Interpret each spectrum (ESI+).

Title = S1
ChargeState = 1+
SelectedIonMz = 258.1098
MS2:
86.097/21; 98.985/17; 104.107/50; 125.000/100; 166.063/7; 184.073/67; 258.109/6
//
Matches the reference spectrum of Glycero-3-phosphocholine. Formula C8H20NO6P, ion [M+H]+, structure C[N+](C)(C)CCOP(=O)([O-])OCC(O)CO. (Lipids and lipid-like molecules / Glycerophospholipids). RT = 17 s.
Peak formulas, by exact mass: m/z 86.097 C5H12N+ | m/z 98.985 H4O4P+ | m/z 104.107 C5H14NO+ choline | m/z 125.000 C2H6O4P+ | m/z 166.063 C5H13NO3P+ from *P(=O)([O-])OCC[N+](C)(C)C | m/z 184.073 C5H15NO4P+ phosphocholine head group | m/z 258.109 C8H21NO6P+ (precursor)

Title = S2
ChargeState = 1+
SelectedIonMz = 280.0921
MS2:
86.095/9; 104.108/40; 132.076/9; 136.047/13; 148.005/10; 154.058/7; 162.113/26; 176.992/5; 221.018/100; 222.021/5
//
Best structure, with high confidence: Glycero-3-phosphocholine, C[N+](C)(C)CCOP(=O)([O-])OCC(O)CO (C8H20NO6P, [M+Na]+). Likely class: Glycerophospholipids. Estimated probability 0.93. RT = 14 s.
Candidates for C8H20NO6P [M+Na]+, with the chance of each: Glycero-3-phosphocholine, C[N+](C)(C)CCOP(=O)([O-])OCC(O)CO, p=0.93 | something else, p=0.07
Peak formulas, by exact mass: m/z 86.095 C5H12N+ | m/z 104.108 C5H14NO+ choline | m/z 162.113 C7H16NO3+ | m/z 176.992 C3H7NaO5P+ | m/z 221.018 C5H11NaO6P+ from *CCOP(=O)([O-])OCC(O)CO

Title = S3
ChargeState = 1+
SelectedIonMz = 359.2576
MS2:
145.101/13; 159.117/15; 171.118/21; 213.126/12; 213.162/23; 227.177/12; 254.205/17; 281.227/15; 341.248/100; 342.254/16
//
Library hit: CC(CC(=O)O)C1CCC2C3C(O)CC4CC(O)CCC4(C)C3CC(O)C12C; C23H38O5; [M+H-2H2O]+. RT = 290 s.
Peak formulas, by exact mass: m/z 145.101 C11H13+ | m/z 159.117 C12H15+ | m/z 171.118 C13H15+ | m/z 281.227 C21H29+ | m/z 341.248 C23H33O2+

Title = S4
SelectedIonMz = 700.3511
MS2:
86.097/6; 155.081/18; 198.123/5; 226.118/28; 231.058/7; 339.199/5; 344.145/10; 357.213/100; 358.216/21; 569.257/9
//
No confident match or formula. RT = 201 s

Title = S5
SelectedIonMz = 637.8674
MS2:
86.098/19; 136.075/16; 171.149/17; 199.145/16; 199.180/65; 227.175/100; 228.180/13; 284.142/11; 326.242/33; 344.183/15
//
Not annotated. RT = 231 s

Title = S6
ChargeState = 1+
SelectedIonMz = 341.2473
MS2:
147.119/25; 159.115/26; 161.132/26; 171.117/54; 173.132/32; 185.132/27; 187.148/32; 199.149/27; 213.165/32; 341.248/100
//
Composition C23H33O2+; not identified further. Estimated probability 0.99. RT = 290 s.
Candidates for C23H36O4 [M+H-2H2O]+, with the chance of each: Nor-3k, 7a-COOH, CC(CC(=O)O)C1CCC2C3C(O)CC4CC(=O)CCC4(C)C3CCC12C, p=0.13 | CC(CC(=O)O)C1CCC2C3C=CC4CC(O)CCC4(C)C3CC(O)C12C, p=0.07 | something else, p=0.80
Peak formulas, by exact mass: m/z 161.132 C12H17+ | m/z 171.117 C13H15+ | m/z 173.132 C13H17+ | m/z 185.132 C14H17+ | m/z 187.148 C14H19+ | m/z 199.149 C15H19+ | m/z 341.248 C23H33O2+ (precursor)

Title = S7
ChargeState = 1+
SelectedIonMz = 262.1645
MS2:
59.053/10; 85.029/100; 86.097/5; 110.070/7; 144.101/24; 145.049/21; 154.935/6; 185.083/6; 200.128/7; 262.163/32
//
Fragments are those of a acylcarnitine. Mass fits CAR 5:0;O, C12H23NO5, as [M+H]+. RT = 24 s.
Peak formulas, by exact mass: m/z 85.029 C4H5O2+ | m/z 86.097 C5H12N+ | m/z 145.049 C6H9O4+ | m/z 200.128 C10H18NO3+ | m/z 262.163 C12H24NO5+ (precursor)

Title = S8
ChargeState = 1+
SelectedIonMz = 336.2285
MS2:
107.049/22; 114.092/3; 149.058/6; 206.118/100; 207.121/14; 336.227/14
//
Likely formula C18H29N3O3 ([M+H]+, ion C18H30N3O3+). Likely class: Phenols. Estimated probability 0.99. RT = 94 s.
Candidates for C18H29N3O3 [M+H]+, with the chance of each: CC(=O)NCCCCNCCCNC(=O)CCc1ccc(O)cc1 (in silico), p=0.22 | something else, p=0.78
Peak formulas, by exact mass: m/z 107.049 C7H7O+ | m/z 206.118 C12H16NO2+ | m/z 336.227 C18H30N3O3+ (precursor)

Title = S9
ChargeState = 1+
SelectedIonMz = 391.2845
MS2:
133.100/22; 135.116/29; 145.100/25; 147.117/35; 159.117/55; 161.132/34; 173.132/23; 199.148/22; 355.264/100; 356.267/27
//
Likely formula C24H38O4 ([M+H]+, ion C24H39O4+). Likely class: Steroids and steroid derivatives. Estimated probability 0.81. RT = 287 s.
Candidates, with the chance of each: CC(CCC(=O)O)C1CCC2C3CC(=O)C4CC(O)CCC4(C)C3CCC12C as [M+H]+, p=0.16 | 3beta,7beta-Dihydroxychol-5-en-24-oic Acid, CC(CCC(=O)O)C1CCC2C3C(O)C=C4CC(O)CCC4(C)C3CCC12C as [M+H]+, p=0.06 | Muricholic acid, CC(CCC(=O)O)C1CCC2C3C(O)C(O)C4CC(O)CCC4(C)C3CCC12C as [M+H-H2O]+, p=0.04 | 12alpha-hydroxy-3-oxo-5beta-cholan-24-oate, CC(CCC(=O)O)C1CCC2C3CCC4CC(=O)CCC4(C)C3CC(O)C12C as [M+H]+, p=0.04 | something else, p=0.70
Peak formulas, by exact mass: m/z 133.100 C10H13+ | m/z 135.116 C10H15+ | m/z 147.117 C11H15+ | m/z 159.117 C12H15+ | m/z 161.132 C12H17+ | m/z 173.132 C13H17+ | m/z 199.148 C15H19+ | m/z 355.264 C24H35O2+

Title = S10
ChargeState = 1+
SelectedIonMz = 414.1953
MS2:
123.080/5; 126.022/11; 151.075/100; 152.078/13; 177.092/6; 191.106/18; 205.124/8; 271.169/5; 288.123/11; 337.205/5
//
Likely formula C20H31NO6S ([M+H]+, ion C20H32NO6S+). Likely class: Benzopyrans. Estimated probability 0.96. RT = 254 s.
Candidates for C20H31NO6S [M+H]+, with the chance of each: Cc1c(O)cc2c(c1C)OC(C)(CCCC(C)C(=O)NCCS(=O)(=O)O)CC2 (in silico), p=0.23 | something else, p=0.77
Peak formulas, by exact mass: m/z 123.080 C8H11O+ | m/z 126.022 C2H8NO3S+ | m/z 151.075 C9H11O2+ | m/z 191.106 C12H15O2+ | m/z 271.169 C18H23O2+

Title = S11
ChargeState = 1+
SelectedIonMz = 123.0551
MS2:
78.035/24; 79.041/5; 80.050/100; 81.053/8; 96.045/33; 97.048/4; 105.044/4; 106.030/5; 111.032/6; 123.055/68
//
Best structure, with high confidence: Nicotinamide, NC(=O)c1cccnc1 (C6H6N2O, [M+H]+). Likely class: Pyridines and derivatives. Estimated probability 0.91. RT = 19 s.
Candidates for C6H6N2O [M+H]+, with the chance of each: Nicotinamide, NC(=O)c1cccnc1, p=0.91 | something else, p=0.09
Peak formulas, by exact mass: m/z 78.035 C5H4N+ | m/z 80.050 C5H6N+ | m/z 96.045 C5H6NO+ | m/z 123.055 C6H7N2O+ (precursor)

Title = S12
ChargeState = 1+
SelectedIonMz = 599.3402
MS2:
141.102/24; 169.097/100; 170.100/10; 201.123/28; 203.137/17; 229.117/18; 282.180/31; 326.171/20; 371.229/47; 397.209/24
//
Likely formula C27H46N6O9 ([M+H]+, ion C27H47N6O9+). Likely class: Polypeptides. Estimated probability 0.99. RT = 199 s.
Peak formulas, by exact mass: m/z 141.102 C7H13N2O+ | m/z 169.097 C8H13N2O2+ | m/z 201.123 C9H17N2O3+ | m/z 229.117 C8H15N5O3+• | m/z 282.180 C14H24N3O3+ | m/z 326.171 C15H24N3O5+ | m/z 371.229 C17H31N4O5+ | m/z 397.209 C18H29N4O6+

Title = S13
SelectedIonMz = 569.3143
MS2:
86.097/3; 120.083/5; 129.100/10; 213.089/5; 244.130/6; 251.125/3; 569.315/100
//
Not annotated. RT = 199 s

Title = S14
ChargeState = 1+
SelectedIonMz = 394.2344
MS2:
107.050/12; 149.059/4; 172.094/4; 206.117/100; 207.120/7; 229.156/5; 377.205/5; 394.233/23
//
Likely formula C20H31N3O5 ([M+H]+, ion C20H32N3O5+). Estimated probability 0.96. RT = 122 s.
Candidates for C20H31N3O5 [M+H]+, with the chance of each: O=C(O)CCC(=O)NCCCCNCCCNC(=O)CCc1ccc(O)cc1 (in silico), p=0.23 | something else, p=0.77
Peak formulas, by exact mass: m/z 107.050 C7H7O+ | m/z 206.117 C12H16NO2+ | m/z 377.205 C20H29N2O5+ | m/z 394.233 C20H32N3O5+ (precursor)

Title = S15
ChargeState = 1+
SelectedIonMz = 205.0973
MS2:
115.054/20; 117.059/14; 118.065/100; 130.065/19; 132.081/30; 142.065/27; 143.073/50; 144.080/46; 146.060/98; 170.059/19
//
[M+H]+, C11H12N2O2, NC(Cc1c[nH]c2ccccc12)C(=O)O, Tryptophan [level 2]. (Organoheterocyclic compounds > Indoles and derivatives). RT = 56 s.
Peak formulas, by exact mass: m/z 115.054 C9H7+ | m/z 118.065 C8H8N+ from *c1c[nH]c2ccccc12 | m/z 130.065 C9H8N+ indolylmethyl (quinolinium) | m/z 132.081 C9H10N+ from *Cc1c[nH]c2ccccc12 | m/z 142.065 C10H8N+ | m/z 143.073 C10H9N+• | m/z 144.080 C10H10N+ | m/z 146.060 C9H8NO+ | m/z 170.059 C11H8NO+

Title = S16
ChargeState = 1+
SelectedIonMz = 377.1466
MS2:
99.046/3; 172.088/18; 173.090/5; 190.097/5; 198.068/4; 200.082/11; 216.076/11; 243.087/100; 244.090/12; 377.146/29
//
Level 3: C17H20N4O6 | [M+H]+ | Riboflavin or isomer | Cc1cc2nc3c(=O)[nH]c(=O)nc-3n(CC(O)C(O)C(O)CO)c2cc1C. Belongs to Organoheterocyclic compounds > Pteridines and derivatives. RT = 169 s.
Peak formulas, by exact mass: m/z 172.088 C10H10N3+ | m/z 190.097 C10H12N3O+ | m/z 200.082 C11H10N3O+ | m/z 216.076 C11H10N3O2+ | m/z 377.146 C17H21N4O6+ (precursor)

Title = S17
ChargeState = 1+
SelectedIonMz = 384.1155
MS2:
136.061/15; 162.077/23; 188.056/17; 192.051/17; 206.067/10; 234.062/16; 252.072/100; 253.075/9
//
Neutral formula C14H17N5O8 ([M+H]+); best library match S-N6-succinyladenosine, SMILES O=C(O)CC(Nc1ncnc2c1ncn2C1OC(CO)C(O)C1O)C(=O)O. Belongs to Purine nucleosides. RT = 41 s.
Peak formulas, by exact mass: m/z 162.077 C7H8N5+ | m/z 192.051 C7H6N5O2+ | m/z 206.067 C8H8N5O2+ | m/z 252.072 C9H10N5O4+ from *n1cnc2c(NC(CC(=O)O)C(=O)O)ncnc21

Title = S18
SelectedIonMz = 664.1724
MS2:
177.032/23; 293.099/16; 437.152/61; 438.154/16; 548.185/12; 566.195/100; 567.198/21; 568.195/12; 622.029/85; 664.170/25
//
No confident match or formula. RT = 43 s

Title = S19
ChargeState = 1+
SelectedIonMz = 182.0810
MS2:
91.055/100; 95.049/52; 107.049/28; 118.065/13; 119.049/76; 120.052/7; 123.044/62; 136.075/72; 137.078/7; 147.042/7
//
[M+H]+, C9H11NO3, NC(Cc1ccc(O)cc1)C(=O)O, Tyrosine [level 2]. Class: Organic acids and derivatives > Carboxylic acids and derivatives. RT = 21 s.
Peak formulas, by exact mass: m/z 91.055 C7H7+ benzyl/tropylium | m/z 95.049 C6H7O+ from *c1ccc(O)cc1 | m/z 107.049 C7H7O+ hydroxybenzyl | m/z 118.065 C8H8N+ | m/z 119.049 C8H7O+ | m/z 123.044 C7H7O2+ | m/z 136.075 C8H10NO+ tyrosine immonium

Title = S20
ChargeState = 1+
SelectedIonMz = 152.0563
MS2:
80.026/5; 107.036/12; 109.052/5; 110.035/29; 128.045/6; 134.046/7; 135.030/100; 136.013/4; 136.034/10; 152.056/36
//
guanine, C5H5N5O, [M+H]+, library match (level 2). SMILES Nc1nc(O)c2[nH]cnc2n1 Alternative with the same formula: Isoguanine (Nc1nc(=O)[nH]c2nc[nH]c12). (Imidazopyrimidines). RT = 21 s.
Peak formulas, by exact mass: m/z 110.035 C4H4N3O+ | m/z 134.046 C5H4N5+ | m/z 135.030 C5H3N4O+ | m/z 152.056 C5H6N5O+ (precursor)

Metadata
Source: Mus musculus
MS platform: impact
Study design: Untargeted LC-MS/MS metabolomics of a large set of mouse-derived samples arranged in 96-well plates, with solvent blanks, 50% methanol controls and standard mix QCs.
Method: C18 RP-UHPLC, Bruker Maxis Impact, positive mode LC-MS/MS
